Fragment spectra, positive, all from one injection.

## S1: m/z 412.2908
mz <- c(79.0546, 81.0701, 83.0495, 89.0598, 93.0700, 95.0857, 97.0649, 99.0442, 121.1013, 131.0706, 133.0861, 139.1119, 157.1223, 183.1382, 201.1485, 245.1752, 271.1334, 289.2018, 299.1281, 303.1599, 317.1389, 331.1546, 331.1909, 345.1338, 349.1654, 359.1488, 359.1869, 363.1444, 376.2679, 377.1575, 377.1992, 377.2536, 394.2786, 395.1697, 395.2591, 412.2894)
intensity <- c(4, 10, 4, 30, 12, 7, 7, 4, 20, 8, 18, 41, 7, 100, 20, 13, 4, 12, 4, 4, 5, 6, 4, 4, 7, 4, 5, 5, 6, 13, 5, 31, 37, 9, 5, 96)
assignment <- c("C6H7+", "C6H9+", NA, "C4H9O2+", "C7H9+", "C7H11+", "C6H9O+", "C5H7O2+", "C9H13+", "C6H11O3+", "C6H13O3+", "C9H15O+", "C9H17O2+", "C11H19O2+", "C11H21O3+", NA, NA, NA, NA, NA, NA, NA, NA, NA, NA, NA, NA, NA, NA, NA, NA, "C19H37O7+ loss of H2O + NH3", NA, NA, NA, "C19H42NO8+ (precursor)")
ID: Ion C19H42NO8+, likely [M+NH4]+ of C19H38O8; structure open. Confidence 0.99. Retention time: 6.8 min.

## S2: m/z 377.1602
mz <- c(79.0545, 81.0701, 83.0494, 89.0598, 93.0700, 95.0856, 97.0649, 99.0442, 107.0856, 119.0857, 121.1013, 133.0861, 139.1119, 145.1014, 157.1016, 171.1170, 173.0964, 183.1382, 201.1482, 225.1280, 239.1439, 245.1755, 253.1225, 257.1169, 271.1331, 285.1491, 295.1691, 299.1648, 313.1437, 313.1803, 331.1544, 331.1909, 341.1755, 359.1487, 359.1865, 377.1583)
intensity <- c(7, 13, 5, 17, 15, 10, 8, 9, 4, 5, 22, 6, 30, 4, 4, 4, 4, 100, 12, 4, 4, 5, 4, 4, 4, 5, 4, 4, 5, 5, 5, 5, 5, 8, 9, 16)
assignment <- c("C6H7+", "C6H9+", "C5H7O+", "C4H9O2+", "C7H9+", "C7H11+", "C6H9O+", "C5H7O2+", "C8H11+", "C9H11+", "C9H13+", "C6H13O3+", "C9H15O+", "C11H13+", NA, "C13H15+", NA, "C11H19O2+", NA, NA, NA, NA, NA, NA, "C17H19O3+", "C18H21O3+ loss of C2H4O4", NA, "C19H23O3+ loss of CH2O4", "C19H21O4+ loss of CH2O2 + H2O", NA, "C19H23O5+ loss of CH2O2", NA, NA, "C20H23O6+ loss of H2O", NA, "C20H25O7+ (precursor)")
ID: Composition C20H25O7+; not identified further. Confidence 0.94. Retention time: 6.7 min.

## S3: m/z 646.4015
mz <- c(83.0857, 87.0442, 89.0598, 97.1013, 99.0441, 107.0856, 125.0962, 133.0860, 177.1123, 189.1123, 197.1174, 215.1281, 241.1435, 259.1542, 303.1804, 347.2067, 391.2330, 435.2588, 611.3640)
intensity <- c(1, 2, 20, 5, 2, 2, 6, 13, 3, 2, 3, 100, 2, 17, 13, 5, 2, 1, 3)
assignment <- c(NA, NA, "C4H9O2+", "C7H13+", NA, NA, "C8H13O+", "C6H13O3+", NA, NA, NA, "C11H19O4+", NA, "C13H23O5+", "C15H27O6+", "C17H31O7+", NA, NA, NA)
ID: Ion C29H60NO14+, likely [M+NH4]+ of C29H56O14; structure open. Confidence 0.99. Retention time: 6.9 min.
Ranked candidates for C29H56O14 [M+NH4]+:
  O=C(O)CCCCCCCC(=O)OCCOCCOCCOCCOCCOCCOCCOCCOCCOCCO (in silico): 0.16
  not listed: 0.84

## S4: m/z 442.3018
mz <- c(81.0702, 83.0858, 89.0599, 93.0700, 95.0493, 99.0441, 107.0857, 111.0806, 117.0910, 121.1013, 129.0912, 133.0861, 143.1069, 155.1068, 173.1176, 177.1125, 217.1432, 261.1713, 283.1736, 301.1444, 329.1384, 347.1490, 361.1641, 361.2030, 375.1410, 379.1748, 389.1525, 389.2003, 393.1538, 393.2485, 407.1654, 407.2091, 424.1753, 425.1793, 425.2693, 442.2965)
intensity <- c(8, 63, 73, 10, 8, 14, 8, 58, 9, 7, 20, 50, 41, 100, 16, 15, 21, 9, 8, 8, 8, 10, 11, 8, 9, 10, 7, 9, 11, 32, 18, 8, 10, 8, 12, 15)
assignment <- c("C6H9+", "C6H11+", "C4H9O2+", "C7H9+", "C6H7O+", "C5H7O2+", "C8H11+", "C7H11O+", "C6H13O2+", "C9H13+", "C7H13O2+", "C6H13O3+", "C8H15O2+", "C9H15O2+", "C9H17O3+", "C8H17O4+", "C11H21O4+", NA, NA, NA, NA, NA, NA, NA, NA, NA, NA, NA, NA, "C19H37O8+ loss of CH7NO", NA, NA, NA, NA, NA, "C20H44NO9+ (precursor)")
ID: Ion C20H44NO9+, likely [M+NH4]+ of C20H40O9; structure open. Confidence 0.98. Retention time: 6.8 min.

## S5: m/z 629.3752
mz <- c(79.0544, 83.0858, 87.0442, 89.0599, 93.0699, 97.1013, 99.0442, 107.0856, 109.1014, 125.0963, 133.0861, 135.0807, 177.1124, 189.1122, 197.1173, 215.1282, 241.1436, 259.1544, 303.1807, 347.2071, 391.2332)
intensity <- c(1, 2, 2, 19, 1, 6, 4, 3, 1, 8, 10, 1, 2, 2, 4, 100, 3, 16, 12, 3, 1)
assignment <- c(NA, NA, NA, "C4H9O2+", NA, "C7H13+", NA, NA, NA, "C8H13O+", "C6H13O3+", NA, NA, NA, NA, "C11H19O4+", NA, "C13H23O5+", "C15H27O6+", NA, NA)
ID: Ion C29H57O14+, likely [M+H]+ of C29H56O14; structure open. Confidence 0.95. Retention time: 6.9 min.
Ranked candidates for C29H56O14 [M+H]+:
  O=C(O)CCCCCCCC(=O)OCCOCCOCCOCCOCCOCCOCCOCCOCCOCCO (in silico): 0.14
  O=C(CCCCCCCC(=O)OCCOCCOCCOCCOCCO)OCCOCCOCCOCCOCCO (in silico): 0.03
  O=C(CCCCCCCC(=O)OCCOCCOCCOCCOCCOCCO)OCCOCCOCCOCCO (in silico): 0.03
  not listed: 0.80

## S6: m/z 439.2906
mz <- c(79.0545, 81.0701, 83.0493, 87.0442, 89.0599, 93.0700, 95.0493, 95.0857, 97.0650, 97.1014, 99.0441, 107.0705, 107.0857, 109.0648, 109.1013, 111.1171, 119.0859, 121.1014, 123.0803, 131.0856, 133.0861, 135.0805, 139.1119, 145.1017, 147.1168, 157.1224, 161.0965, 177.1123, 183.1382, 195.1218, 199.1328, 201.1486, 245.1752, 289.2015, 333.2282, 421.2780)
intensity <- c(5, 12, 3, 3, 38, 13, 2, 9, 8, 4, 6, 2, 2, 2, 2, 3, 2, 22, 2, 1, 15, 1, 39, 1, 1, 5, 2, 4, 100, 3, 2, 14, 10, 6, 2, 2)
assignment <- c("C6H7+", "C6H9+", NA, NA, "C4H9O2+", "C7H9+", NA, "C7H11+", "C6H9O+", "C7H13+", "C5H7O2+", NA, NA, NA, NA, NA, NA, "C9H13+", NA, NA, "C6H13O3+", NA, "C9H15O+", NA, NA, "C9H17O2+", NA, NA, "C11H19O2+", NA, NA, "C11H21O3+", "C13H25O4+", "C15H29O5+", NA, NA)
ID: Ion C21H43O9+, likely [M+H]+ of C21H42O9; structure open. Likely class: Fatty Acyls. Confidence 0.99. Retention time: 6.9 min.
Ranked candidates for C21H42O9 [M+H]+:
  O=C(CCCCCCCCO)OCCOCCOCCOCCOCCOCCO (in silico): 0.17
  not listed: 0.83

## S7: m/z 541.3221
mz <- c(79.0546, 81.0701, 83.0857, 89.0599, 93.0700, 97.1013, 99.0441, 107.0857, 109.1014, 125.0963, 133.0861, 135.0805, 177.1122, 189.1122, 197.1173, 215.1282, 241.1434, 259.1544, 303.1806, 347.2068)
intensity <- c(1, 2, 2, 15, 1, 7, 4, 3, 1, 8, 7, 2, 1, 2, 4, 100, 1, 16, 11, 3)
assignment <- c(NA, NA, NA, "C4H9O2+", NA, "C7H13+", NA, NA, NA, "C8H13O+", "C6H13O3+", NA, NA, NA, "C11H17O3+", "C11H19O4+", NA, "C13H23O5+", "C15H27O6+", NA)
ID: Ion C25H49O12+, likely [M+H]+ of C25H48O12; structure open. Confidence 0.97. Retention time: 6.7 min.
Ranked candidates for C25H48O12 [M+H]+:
  O=C(CCCCCCCC(=O)OCCOCCOCCOCCO)OCCOCCOCCOCCO (in silico): 0.09
  O=C(O)CCCCCCCC(=O)OCCOCCOCCOCCOCCOCCOCCOCCO (in silico): 0.07
  not listed: 0.84

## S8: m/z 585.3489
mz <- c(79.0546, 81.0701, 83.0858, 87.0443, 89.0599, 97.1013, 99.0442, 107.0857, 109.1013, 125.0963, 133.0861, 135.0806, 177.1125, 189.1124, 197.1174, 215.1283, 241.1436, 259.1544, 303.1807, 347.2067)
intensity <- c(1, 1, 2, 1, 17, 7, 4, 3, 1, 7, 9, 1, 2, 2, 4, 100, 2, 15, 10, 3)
assignment <- c(NA, NA, NA, NA, "C4H9O2+", "C7H13+", NA, NA, NA, "C8H13O+", "C6H13O3+", NA, NA, NA, "C11H17O3+", "C11H19O4+", NA, "C13H23O5+", "C15H27O6+", NA)
ID: Composition C27H53O13+; not identified further. Confidence 0.94. Retention time: 6.8 min.

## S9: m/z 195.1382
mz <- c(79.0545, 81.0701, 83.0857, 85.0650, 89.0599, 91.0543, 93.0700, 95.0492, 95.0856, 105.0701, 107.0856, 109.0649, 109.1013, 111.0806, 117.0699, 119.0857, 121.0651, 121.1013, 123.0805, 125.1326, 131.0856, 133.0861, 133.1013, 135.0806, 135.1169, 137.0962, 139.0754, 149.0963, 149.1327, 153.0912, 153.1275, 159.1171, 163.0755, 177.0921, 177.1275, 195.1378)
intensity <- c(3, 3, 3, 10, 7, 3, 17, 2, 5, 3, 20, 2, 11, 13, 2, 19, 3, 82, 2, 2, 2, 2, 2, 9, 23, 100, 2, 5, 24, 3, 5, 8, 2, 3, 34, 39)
assignment <- c(NA, NA, NA, "C5H9O+", NA, NA, "C7H9+", NA, "C7H11+", NA, "C8H11+ loss of C4H8O2", NA, "C8H13+ loss of C4H6O2", "C7H11O+ loss of C5H8O", NA, "C9H11+ loss of C3H8O2", NA, "C9H13+ loss of C3H6O2", NA, NA, NA, NA, NA, "C9H11O+ loss of C3H8O", "C10H15+ loss of C2H4O2", "C9H13O+ loss of C3H6O", NA, "C10H13O+ loss of C2H6O", "C11H17+ loss of CH2O2", NA, "C10H17O+ loss of C2H2O", "C12H15+ loss of 2 H2O", NA, NA, "C12H17O+ loss of H2O", "C12H19O2+ (precursor)")
ID: Composition C12H19O2+; not identified further. Confidence 1.00. Retention time: 6.8 min.

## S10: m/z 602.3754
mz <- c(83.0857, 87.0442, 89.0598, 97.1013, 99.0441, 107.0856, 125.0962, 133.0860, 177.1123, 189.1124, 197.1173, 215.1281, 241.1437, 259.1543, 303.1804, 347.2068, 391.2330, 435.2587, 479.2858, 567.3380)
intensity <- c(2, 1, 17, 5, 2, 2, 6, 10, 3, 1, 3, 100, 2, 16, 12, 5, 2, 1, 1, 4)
assignment <- c(NA, NA, "C4H9O2+", "C7H13+", NA, NA, "C8H13O+", "C6H13O3+", NA, NA, NA, "C11H19O4+", NA, "C13H23O5+", "C15H27O6+", NA, NA, NA, NA, NA)
ID: Ion C27H56NO13+, likely [M+NH4]+ of C27H52O13; structure open. Confidence 0.98. Retention time: 6.8 min.
Ranked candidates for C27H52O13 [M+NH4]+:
  O=C(O)CCCCCCCC(=O)OCCOCCOCCOCCOCCOCCOCCOCCOCCO (in silico): 0.15
  O=C(CCCCCCCC(=O)OCCOCCOCCOCCOCCO)OCCOCCOCCOCCO (in silico): 0.07
  not listed: 0.78

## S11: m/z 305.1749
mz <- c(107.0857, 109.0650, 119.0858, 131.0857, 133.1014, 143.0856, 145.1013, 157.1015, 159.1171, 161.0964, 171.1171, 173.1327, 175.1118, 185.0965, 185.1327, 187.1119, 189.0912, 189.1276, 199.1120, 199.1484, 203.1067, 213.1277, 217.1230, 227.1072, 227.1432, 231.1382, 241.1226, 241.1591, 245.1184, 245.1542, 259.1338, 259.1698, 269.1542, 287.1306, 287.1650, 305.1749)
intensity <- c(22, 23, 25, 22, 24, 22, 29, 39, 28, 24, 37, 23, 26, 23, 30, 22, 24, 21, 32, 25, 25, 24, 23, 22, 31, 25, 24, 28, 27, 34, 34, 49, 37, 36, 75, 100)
assignment <- c("C8H11+", "C7H9O+", "C9H11+", "C10H11+", "C10H13+", "C11H11+", "C11H13+", "C12H13+", "C12H15+", "C11H13O+", "C13H15+", "C13H17+", "C12H15O+", "C13H13O+", "C14H17+", "C13H15O+", "C12H13O2+", "C13H17O+", "C14H15O+", "C15H19+", "C13H15O2+", "C15H17O+ loss of C3H8O3", "C14H17O2+ loss of C4H8O2", "C15H15O2+ loss of C3H10O2", "C16H19O+ loss of C2H6O3", "C15H19O2+ loss of C3H6O2", "C16H17O2+ loss of C2H8O2", "C17H21O+ loss of CH2O2 + H2O", "C15H17O3+ loss of C3H8O", "C16H21O2+ loss of C2H4O2", "C16H19O3+ loss of C2H6O", "C17H23O2+ loss of CH2O2", "C18H21O2+ loss of 2 H2O", NA, "C18H23O3+ loss of H2O", "C18H25O4+ (precursor)")
ID: Composition C18H25O4+; not identified further. Confidence 1.00. Retention time: 6.8 min.

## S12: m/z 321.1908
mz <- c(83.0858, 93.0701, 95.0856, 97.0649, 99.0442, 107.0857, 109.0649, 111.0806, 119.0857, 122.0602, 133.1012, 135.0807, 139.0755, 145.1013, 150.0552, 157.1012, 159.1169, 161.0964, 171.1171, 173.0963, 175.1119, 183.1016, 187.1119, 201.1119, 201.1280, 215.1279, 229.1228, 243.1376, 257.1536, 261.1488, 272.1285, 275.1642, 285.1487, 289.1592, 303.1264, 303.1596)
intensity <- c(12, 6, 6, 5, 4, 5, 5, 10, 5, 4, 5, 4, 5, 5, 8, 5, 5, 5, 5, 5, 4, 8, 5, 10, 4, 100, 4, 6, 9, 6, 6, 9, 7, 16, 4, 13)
assignment <- c("C6H11+", "C7H9+", "C7H11+", "C6H9O+", "C5H7O2+", "C8H11+", "C7H9O+", "C7H11O+", "C9H11+", NA, "C10H13+", "C9H11O+", "C8H11O2+", "C11H13+", NA, "C12H13+", "C12H15+", "C11H13O+", "C13H15+", "C12H13O+", "C12H15O+", NA, "C13H15O+", "C10H17O4+", "C14H17O+", "C11H19O4+", NA, NA, NA, NA, NA, NA, NA, NA, NA, NA)
ID: Ion C15H29O7+, likely [M+H]+ of C15H28O7; structure open. Confidence 0.99. Retention time: 6.7 min.

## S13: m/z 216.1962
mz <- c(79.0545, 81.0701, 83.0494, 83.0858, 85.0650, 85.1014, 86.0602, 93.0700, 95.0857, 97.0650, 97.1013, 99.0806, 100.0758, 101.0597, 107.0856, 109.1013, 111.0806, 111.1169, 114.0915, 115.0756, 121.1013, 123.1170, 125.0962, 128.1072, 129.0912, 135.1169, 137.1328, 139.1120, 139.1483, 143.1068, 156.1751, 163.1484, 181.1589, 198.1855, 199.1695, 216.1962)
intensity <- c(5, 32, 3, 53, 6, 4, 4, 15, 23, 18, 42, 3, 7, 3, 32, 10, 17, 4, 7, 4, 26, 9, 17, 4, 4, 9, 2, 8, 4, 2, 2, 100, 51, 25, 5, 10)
assignment <- c("C6H7+", "C6H9+", NA, "C6H11+", "C5H9O+", NA, "C4H8NO+", "C7H9+", "C7H11+", "C6H9O+", "C7H13+", NA, "C5H10NO+", NA, "C8H11+", "C8H13+", "C7H11O+", "C8H15+", "C6H12NO+", "C6H11O2+", "C9H13+ loss of C3H13NO2", "C9H15+ loss of C3H11NO2", NA, NA, NA, "C10H15+ loss of C2H11NO2", NA, "C9H15O+ loss of C3H11NO", "C10H19+ loss of C2H7NO2", NA, NA, "C12H19+ loss of 2 H2O + NH3", "C12H21O+ loss of H2O + NH3", "C12H24NO+ loss of H2O", "C12H23O2+ loss of NH3", "C12H26NO2+ (precursor)")
ID: Composition C12H26NO2+; not identified further. Confidence 1.00. Retention time: 6.8 min.

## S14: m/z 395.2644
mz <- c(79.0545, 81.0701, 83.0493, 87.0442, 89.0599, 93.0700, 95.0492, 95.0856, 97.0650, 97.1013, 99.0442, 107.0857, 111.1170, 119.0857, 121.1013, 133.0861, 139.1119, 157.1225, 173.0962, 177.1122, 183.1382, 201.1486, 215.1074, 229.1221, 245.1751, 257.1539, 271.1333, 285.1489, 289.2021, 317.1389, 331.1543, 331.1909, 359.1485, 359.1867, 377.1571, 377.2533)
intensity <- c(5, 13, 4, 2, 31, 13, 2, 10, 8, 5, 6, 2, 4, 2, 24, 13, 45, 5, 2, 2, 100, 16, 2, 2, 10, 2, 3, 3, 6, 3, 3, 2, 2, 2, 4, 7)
assignment <- c("C6H7+", "C6H9+", NA, NA, "C4H9O2+", "C7H9+", NA, "C7H11+", "C6H9O+", "C7H13+", "C5H7O2+", NA, "C8H15+", NA, "C9H13+", "C6H13O3+", "C9H15O+", "C9H17O2+", NA, NA, "C11H19O2+", "C11H21O3+", NA, NA, "C13H25O4+", NA, NA, NA, "C15H29O5+", NA, NA, NA, NA, NA, NA, "C19H37O7+ loss of H2O")
ID: Ion C19H39O8+, likely [M+H]+ of C19H38O8; structure open. Likely class: Fatty Acyls. Confidence 0.98. Retention time: 6.8 min.
Ranked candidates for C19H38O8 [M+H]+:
  O=C(CCCCCCCCO)OCCOCCOCCOCCOCCO (in silico): 0.14
  not listed: 0.86

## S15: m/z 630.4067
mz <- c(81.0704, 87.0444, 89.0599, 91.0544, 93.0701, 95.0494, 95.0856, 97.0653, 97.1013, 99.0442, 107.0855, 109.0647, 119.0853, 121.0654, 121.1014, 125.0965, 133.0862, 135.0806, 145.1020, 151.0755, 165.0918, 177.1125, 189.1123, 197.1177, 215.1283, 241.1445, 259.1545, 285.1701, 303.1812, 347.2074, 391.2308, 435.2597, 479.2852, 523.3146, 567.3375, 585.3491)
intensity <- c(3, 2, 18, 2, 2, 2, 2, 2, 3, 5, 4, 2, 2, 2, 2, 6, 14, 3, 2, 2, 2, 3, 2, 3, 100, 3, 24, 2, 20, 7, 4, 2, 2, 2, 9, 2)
assignment <- c(NA, NA, "C4H9O2+", NA, NA, NA, NA, NA, NA, "C5H7O2+", NA, NA, NA, NA, NA, "C8H13O+", "C6H13O3+", NA, NA, NA, NA, NA, NA, NA, "C11H19O4+", NA, "C13H23O5+", NA, "C15H27O6+", NA, NA, NA, NA, NA, "C27H51O12+ loss of C2H9NO", NA)
ID: Ion C29H60NO13+, likely [M+NH4]+ of C29H56O13; structure open. Confidence 0.92. Retention time: 6.8 min.

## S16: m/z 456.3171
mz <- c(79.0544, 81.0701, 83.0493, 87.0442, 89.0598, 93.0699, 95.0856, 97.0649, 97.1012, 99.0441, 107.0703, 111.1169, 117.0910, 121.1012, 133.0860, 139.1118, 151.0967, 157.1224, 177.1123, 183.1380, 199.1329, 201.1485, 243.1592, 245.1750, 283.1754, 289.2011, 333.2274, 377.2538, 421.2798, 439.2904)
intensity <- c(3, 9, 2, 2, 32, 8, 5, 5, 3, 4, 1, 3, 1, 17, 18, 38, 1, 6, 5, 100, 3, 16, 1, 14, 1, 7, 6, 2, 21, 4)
assignment <- c(NA, "C6H9+", NA, NA, "C4H9O2+", "C7H9+", "C7H11+", "C6H9O+", NA, NA, NA, NA, NA, "C9H13+", "C6H13O3+", "C9H15O+", NA, "C9H17O2+", "C8H17O4+", "C11H19O2+", NA, "C11H21O3+", NA, "C13H25O4+", NA, NA, NA, NA, "C21H41O8+ loss of H2O + NH3", NA)
ID: Ion C21H46NO9+, likely [M+NH4]+ of C21H42O9; structure open. Confidence 0.99. Retention time: 6.8 min.
Ranked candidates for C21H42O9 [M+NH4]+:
  O=C(CCCCCCCCO)OCCOCCOCCOCCOCCOCCO (in silico): 0.07
  O=C(O)CCCCCCCCOCCOCCOCCOCCOCCOCCO (in silico): 0.03
  not listed: 0.90

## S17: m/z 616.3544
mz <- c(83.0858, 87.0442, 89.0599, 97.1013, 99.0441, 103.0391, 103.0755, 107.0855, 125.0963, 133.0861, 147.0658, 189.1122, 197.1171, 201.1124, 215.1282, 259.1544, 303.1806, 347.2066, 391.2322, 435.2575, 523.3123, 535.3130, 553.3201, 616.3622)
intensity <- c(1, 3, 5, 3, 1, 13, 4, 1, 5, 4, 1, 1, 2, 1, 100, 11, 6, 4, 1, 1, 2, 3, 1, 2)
assignment <- c(NA, NA, "C4H9O2+", NA, NA, "C4H7O3+", NA, NA, "C8H13O+", NA, NA, NA, NA, NA, "C11H19O4+", "C13H23O5+", "C15H27O6+", NA, NA, NA, NA, NA, NA, NA)
ID: Ion C27H54NO14+, likely [M+NH4]+ of C27H50O14; structure open. Likely class: Carboxylic acids and derivatives. Confidence 0.99. Retention time: 6.9 min.

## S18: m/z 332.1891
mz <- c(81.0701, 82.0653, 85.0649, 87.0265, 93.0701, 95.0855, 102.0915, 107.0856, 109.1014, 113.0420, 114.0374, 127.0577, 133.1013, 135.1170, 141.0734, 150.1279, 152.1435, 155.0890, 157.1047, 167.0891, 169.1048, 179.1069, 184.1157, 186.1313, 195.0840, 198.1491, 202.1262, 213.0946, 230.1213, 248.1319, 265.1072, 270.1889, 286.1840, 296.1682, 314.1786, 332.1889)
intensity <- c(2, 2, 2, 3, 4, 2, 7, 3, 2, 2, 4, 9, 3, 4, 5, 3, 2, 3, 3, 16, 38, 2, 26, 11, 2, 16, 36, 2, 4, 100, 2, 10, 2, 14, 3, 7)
assignment <- c(NA, NA, NA, NA, NA, NA, "C5H12NO+", NA, NA, NA, "C5H8NS+", "C7H11S+", NA, "C10H15+", "C8H13S+", NA, NA, NA, NA, "C10H15S+", "C10H17S+", NA, "C10H18NS+", "C10H20NS+", NA, "C11H20NO2+", "C10H20NOS+", NA, NA, "C11H22NO3S+ loss of C5H8O", NA, "C15H28NOS+ loss of CH2O3", NA, "C16H26NO2S+ loss of 2 H2O", NA, "C16H30NO4S+ (precursor)")
ID: Ion C16H30NO4S+, likely [M+H]+ of C16H29NO4S; structure open. Confidence 0.91. Retention time: 6.9 min.

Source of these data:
Source given for the study: environmental samples
Mass spectrometer: Q Exactive
Preparation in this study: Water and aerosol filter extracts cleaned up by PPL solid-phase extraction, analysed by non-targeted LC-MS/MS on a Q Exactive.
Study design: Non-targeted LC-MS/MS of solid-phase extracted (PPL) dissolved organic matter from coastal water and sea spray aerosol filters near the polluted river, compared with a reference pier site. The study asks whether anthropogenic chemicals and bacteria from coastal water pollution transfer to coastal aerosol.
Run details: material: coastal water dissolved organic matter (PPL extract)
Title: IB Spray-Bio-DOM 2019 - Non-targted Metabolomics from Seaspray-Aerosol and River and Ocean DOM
